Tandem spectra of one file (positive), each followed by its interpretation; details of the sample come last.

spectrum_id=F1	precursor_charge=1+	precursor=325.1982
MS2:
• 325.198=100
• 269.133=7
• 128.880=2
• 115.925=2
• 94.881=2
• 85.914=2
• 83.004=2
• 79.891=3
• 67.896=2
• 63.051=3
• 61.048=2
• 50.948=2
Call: Unassigned. It comes off at 1194 s.

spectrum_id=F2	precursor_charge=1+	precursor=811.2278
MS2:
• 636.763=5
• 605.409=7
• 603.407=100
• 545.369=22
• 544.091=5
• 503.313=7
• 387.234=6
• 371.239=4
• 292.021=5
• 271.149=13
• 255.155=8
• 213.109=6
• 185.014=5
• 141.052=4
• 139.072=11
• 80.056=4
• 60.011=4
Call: No annotation. It comes off at 1203 s.

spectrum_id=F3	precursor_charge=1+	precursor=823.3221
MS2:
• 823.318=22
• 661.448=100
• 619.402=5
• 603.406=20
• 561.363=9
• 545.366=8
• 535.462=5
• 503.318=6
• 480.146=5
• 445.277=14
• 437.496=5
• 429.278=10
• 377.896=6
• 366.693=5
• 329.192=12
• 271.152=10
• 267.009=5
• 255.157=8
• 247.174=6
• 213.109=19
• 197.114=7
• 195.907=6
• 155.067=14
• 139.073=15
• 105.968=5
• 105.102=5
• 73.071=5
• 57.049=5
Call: Not annotated. It comes off at 1213 s.

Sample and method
Source given for the study: environmental samples
Instrument: Q Exactive
Preparation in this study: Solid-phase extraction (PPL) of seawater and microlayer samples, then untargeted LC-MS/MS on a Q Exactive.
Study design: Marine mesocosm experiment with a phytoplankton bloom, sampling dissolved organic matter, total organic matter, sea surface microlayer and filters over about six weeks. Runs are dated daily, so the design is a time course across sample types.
Setting: seaspray mesocosm
Material: sea surface microlayer
Extract: solid-phase extraction (PPL)
Study: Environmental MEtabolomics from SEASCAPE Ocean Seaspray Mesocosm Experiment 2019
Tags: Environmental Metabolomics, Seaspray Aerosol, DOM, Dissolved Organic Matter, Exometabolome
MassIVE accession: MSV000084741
